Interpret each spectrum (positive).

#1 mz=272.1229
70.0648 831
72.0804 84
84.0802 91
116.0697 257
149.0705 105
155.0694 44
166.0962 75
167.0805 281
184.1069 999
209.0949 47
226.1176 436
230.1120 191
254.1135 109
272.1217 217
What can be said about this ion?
C11H18N3O5+; most likely C11H17N3O5 as [M+H]+. No structure assigned. Confidence 0.85. Eluted at 2.6 min.
Fragment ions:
  70.0648: C4H8N+
  72.0804: C4H10N+
  84.0802: C5H10N+
  116.0697: C5H10NO2+
  149.0705: C8H9N2O+
  155.0694: C8H11O3+
  166.0962: C8H12N3O+
  167.0805: C8H11N2O2+
  184.1069: C8H14N3O2+ loss of C3H4O3
  226.1176: C10H16N3O3+ loss of CH2O2
  230.1120: C9H16N3O4+ loss of C2H2O
  272.1217: precursor

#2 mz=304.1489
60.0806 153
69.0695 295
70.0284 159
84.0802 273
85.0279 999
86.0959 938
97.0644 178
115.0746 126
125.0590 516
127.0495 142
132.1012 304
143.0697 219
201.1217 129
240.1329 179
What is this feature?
C12H22N3O6+; most likely C12H21N3O6 as [M+H]+. No structure assigned. Confidence 0.96. Eluted at 2.6 min.
Fragment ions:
  60.0806: C3H10N+
  69.0695: C5H9+
  70.0284: C3H4NO+
  84.0802: C5H10N+
  85.0279: C4H5O2+
  86.0959: C5H12N+
  97.0644: C6H9O+
  115.0746: C6H11O2+
  125.0590: C7H9O2+
  127.0495: C5H7N2O2+
  132.1012: C6H14NO2+
  143.0697: C7H11O3+
  201.1217: C9H17N2O3+
  240.1329: C11H18N3O3+ loss of CH2O2 + H2O

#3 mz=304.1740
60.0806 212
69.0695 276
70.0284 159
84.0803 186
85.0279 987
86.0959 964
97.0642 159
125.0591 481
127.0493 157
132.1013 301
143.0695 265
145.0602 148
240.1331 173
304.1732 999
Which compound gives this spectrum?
Lipid: CAR 7:1;O2 (C14H25NO6, [M+H]+). Eluted at 2.6 min.
Fragment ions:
  60.0806: C3H10N+
  69.0695: C5H9+
  70.0284: C3H4NO+
  84.0803: C5H10N+
  85.0279: C4H5O2+
  86.0959: C5H12N+
  97.0642: C6H9O+
  125.0591: C7H9O2+
  132.1013: C6H14NO2+
  143.0695: C7H11O3+
  304.1732: precursor

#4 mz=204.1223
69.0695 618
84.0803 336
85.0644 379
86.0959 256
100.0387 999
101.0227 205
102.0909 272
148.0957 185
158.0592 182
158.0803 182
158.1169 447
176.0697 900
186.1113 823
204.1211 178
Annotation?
Composition C9H18NO4+; not identified further. Confidence 0.91. Eluted at 2.6 min.
Fragment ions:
  69.0695: C5H9+
  84.0803: C5H10N+
  85.0644: C5H9O+
  86.0959: C5H12N+
  100.0387: C4H6NO2+
  101.0227: C4H5O3+
  102.0909: C5H12NO+
  148.0957: C6H14NO3+ loss of C3H4O
  158.0803: C7H12NO3+ loss of C2H6O
  158.1169: C8H16NO2+ loss of CH2O2
  186.1113: C9H16NO3+ loss of H2O
  204.1211: precursor

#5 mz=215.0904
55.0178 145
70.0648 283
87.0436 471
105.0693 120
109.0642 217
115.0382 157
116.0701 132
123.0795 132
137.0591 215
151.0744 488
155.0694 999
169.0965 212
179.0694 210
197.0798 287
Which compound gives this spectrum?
Formula only (level 4): C10H14O5, [M+H]+. Eluted at 2.6 min.
Fragment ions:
  55.0178: C3H3O+
  87.0436: C4H7O2+
  105.0693: C8H9+
  109.0642: C7H9O+
  115.0382: C5H7O3+
  123.0795: C8H11O+ loss of C2H4O4
  137.0591: C8H9O2+ loss of C2H6O3
  151.0744: C9H11O2+ loss of CH2O2 + H2O
  155.0694: C8H11O3+ loss of C2H4O2
  179.0694: C10H11O3+ loss of 2 H2O
  197.0798: C10H13O4+ loss of H2O

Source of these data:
Source: Mus musculus
Mass spectrometer: Q Exactive
Study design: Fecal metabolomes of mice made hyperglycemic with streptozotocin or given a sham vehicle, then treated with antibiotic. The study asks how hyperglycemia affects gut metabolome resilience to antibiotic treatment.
Strain: C57BL/6J
Material: feces
Method: Q Exactive
Project: Hyperglycemic Gut Antibiotic Resilience
Repository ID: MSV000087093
